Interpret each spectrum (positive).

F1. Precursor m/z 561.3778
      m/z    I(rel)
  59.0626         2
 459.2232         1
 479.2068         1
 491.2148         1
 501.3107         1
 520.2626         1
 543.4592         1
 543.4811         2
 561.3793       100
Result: Unknown. Retention 2.4 min.

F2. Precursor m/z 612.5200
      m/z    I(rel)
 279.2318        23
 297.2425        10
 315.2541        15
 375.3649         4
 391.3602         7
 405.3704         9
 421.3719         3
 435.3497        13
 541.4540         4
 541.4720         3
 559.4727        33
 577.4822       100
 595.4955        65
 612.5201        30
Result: Ion C36H70NO6+, likely [M+NH4]+ of C36H66O6; structure open. Retention 2.6 min.
Peaks: 279.2318: C18H31O2+; 297.2425: C18H33O3+; 315.2541: C18H35O4+; 405.3704: C27H49O2+; 559.4727: C36H63O4+; 577.4822: C36H65O5+; 595.4955: C36H67O6+; 612.5201: C36H70NO6+ precursor

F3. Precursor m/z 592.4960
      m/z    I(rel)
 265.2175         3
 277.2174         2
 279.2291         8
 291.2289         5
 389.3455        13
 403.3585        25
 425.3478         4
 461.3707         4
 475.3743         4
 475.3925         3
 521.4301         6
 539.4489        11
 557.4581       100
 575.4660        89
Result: Ion C36H66NO5+, likely [M+NH4]+ of C36H62O5; structure open. Retention 2.7 min.
Peaks: 403.3585: C27H47O2+; 557.4581: C36H61O4+; 575.4660: C36H63O5+

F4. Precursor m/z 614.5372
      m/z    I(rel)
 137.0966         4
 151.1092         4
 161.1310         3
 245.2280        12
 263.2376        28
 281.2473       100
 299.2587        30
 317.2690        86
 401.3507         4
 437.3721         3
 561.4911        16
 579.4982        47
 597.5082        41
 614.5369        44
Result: Ion C36H72NO6+, likely [M+NH4]+ of C36H68O6; structure open. Retention 2.8 min.
Peaks: 263.2376: C18H31O+; 281.2473: C18H33O2+; 299.2587: C18H35O3+; 317.2690: C18H37O4+; 579.4982: C36H67O5+; 597.5082: C36H69O6+; 614.5369: C36H72NO6+ precursor

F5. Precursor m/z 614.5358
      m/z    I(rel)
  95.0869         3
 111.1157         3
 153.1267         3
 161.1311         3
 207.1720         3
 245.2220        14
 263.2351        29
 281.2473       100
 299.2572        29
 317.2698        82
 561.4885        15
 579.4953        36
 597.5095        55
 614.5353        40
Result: Ion C36H72NO6+, likely [M+NH4]+ of C36H68O6; structure open. Retention 3.0 min.
Peaks: 281.2473: C18H33O2+; 299.2572: C18H35O3+; 317.2698: C18H37O4+; 561.4885: C36H65O4+; 579.4953: C36H67O5+; 597.5095: C36H69O6+; 614.5353: C36H72NO6+ precursor

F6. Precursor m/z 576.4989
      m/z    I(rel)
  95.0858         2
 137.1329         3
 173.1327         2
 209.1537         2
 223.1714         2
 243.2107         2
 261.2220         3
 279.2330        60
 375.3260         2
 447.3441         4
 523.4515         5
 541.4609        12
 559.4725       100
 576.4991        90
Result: Ion C36H66NO4+, likely [M+NH4]+ of C36H62O4; structure open. Likely class: Fatty Acyls. Retention 4.1 min.
Peaks: 279.2330: C18H31O2+; 523.4515: C36H59O2+; 541.4609: C36H61O3+; 559.4725: C36H63O4+; 576.4991: C36H66NO4+ precursor

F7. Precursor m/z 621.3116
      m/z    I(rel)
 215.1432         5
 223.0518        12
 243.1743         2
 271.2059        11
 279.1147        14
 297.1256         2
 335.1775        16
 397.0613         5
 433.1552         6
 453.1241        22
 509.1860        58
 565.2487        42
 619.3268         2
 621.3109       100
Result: Ion C33H51O7P2+, likely [M+H]+ of C33H50O7P2; structure open. Likely class: Benzene and substituted derivatives. Retention 4.7 min.
Peaks: 215.1432: C15H19O+; 223.0518: C11H12O3P+; 271.2059: C19H27O+; 279.1147: C15H20O3P+; 397.0613: C17H19O7P2+; 433.1552: C19H31O7P2+; 453.1241: C21H27O7P2+; 509.1860: C25H35O7P2+; 565.2487: C29H43O7P2+; 621.3109: C33H51O7P2+ precursor
Possible structures for C33H50O7P2 [M+H]+ (probability): CC(C)(C)c1ccc(OP2OCC3(CO2)COP(=O)(Oc2ccc(C(C)(C)C)cc2C(C)(C)C)OC3)c(C(C)(C)C)c1 0.30; CC(C)(C)c1ccc(OP2(=O)OCC3(CO2)COP(=O)(c2ccc(C(C)(C)C)cc2C(C)(C)C)OC3)c(C(C)(C)C)c1 (in silico) 0.04; something else 0.66

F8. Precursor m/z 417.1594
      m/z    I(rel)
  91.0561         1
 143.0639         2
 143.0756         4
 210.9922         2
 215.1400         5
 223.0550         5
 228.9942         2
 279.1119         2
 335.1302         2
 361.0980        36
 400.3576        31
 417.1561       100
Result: Not annotated. Retention 5.4 min.

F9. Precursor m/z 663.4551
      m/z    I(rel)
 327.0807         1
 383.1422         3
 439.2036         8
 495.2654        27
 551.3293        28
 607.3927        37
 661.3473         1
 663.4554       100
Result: Tris(2,4-di-tert-butylphenyl)phosphate, C42H63O4P, [M+H]+, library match (level 2). SMILES CC(C)(C)c1ccc(OP(=O)(Oc2ccc(C(C)(C)C)cc2C(C)(C)C)Oc2ccc(C(C)(C)C)cc2C(C)(C)C)c(C(C)(C)C)c1 No standard was run, so an isomer is possible. Retention 7.7 min.
Peaks: 383.1422: C22H24O4P+; 439.2036: C26H32O4P+; 495.2654: C30H40O4P+; 551.3293: C34H48O4P+; 607.3927: C38H56O4P+; 663.4554: C42H64O4P+ precursor

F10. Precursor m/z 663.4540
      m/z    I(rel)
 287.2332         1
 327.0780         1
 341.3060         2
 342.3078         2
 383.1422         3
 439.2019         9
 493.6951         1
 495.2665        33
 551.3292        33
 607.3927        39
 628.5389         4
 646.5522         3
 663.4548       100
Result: Neutral formula C42H63O4P ([M+H]+); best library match Tris(2,4-di-tert-butylphenyl)phosphate, SMILES CC(C)(C)c1ccc(OP(=O)(Oc2ccc(C(C)(C)C)cc2C(C)(C)C)Oc2ccc(C(C)(C)C)cc2C(C)(C)C)c(C(C)(C)C)c1. Retention 8.1 min.
Peaks: 383.1422: C22H24O4P+; 439.2019: C26H32O4P+; 495.2665: C30H40O4P+; 551.3292: C34H48O4P+; 607.3927: C38H56O4P+; 663.4548: C42H64O4P+ precursor

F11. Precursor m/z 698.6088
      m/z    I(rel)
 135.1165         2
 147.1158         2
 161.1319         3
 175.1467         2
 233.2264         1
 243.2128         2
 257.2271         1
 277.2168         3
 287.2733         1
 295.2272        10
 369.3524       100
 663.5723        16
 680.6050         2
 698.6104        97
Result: Ion C45H80NO4+, likely [M+NH4]+ of C45H76O4; structure open. Likely class: Steroids and steroid derivatives. Retention 8.5 min.
Peaks: 295.2272: C18H31O3+; 369.3524: C27H45+; 663.5723: C45H75O3+; 698.6104: C45H80NO4+ precursor

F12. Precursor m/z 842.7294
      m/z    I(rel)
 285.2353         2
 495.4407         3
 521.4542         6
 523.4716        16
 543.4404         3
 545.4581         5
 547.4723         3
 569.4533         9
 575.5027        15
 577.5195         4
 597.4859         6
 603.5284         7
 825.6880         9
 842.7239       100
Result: Lipid: TG 50:5 (C53H92O6, [M+NH4]+). Retention 9.9 min.
Peaks: 495.4407: C31H59O4+; 521.4542: C33H61O4+; 523.4716: C33H63O4+; 543.4404: C35H59O4+; 545.4581: C35H61O4+; 547.4723: C35H63O4+; 569.4533: C37H61O4+; 575.5027: C37H67O4+; 577.5195: C37H69O4+; 597.4859: C39H65O4+; 842.7239: C53H96NO6+ precursor

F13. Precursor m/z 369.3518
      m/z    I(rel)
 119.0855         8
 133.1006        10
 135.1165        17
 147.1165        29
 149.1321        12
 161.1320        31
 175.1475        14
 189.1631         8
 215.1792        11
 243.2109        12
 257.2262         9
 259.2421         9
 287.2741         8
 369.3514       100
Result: Ion formula C27H45+; adduct and structure open. Likely class: Steroids and steroid derivatives. Retention 10.7 min.
Peaks: 119.0855: C9H11+; 133.1006: C10H13+; 135.1165: C10H15+; 147.1165: C11H15+; 149.1321: C11H17+; 161.1320: C12H17+; 175.1475: C13H19+; 189.1631: C14H21+; 215.1792: C16H23+; 243.2109: C18H27+; 257.2262: C19H29+; 259.2421: C19H31+; 287.2741: C21H35+; 369.3514: C27H45+ precursor

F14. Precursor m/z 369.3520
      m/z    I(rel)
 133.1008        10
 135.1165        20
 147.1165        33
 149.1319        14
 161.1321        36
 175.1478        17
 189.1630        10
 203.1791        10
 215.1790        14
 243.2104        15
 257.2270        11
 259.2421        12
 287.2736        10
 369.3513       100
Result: Ion formula C27H45+; adduct and structure open. Likely class: Steroids and steroid derivatives. Retention 10.9 min.
Peaks: 133.1008: C10H13+; 135.1165: C10H15+; 147.1165: C11H15+; 149.1319: C11H17+; 161.1321: C12H17+; 175.1478: C13H19+; 189.1630: C14H21+; 203.1791: C15H23+; 215.1790: C16H23+; 243.2104: C18H27+; 257.2270: C19H29+; 259.2421: C19H31+; 287.2736: C21H35+; 369.3513: C27H45+ precursor

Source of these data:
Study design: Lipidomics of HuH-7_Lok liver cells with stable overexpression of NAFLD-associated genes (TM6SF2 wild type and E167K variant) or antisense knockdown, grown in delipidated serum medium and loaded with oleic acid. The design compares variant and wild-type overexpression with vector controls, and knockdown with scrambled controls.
Method: positive mode QTOF
Run type: pooled QC
Data set: Metabolomics Workbench ST000680 - GNPS - Functional genomics study on Non Alcoholic fatty liver disease (NAFLD) - part III
Accession: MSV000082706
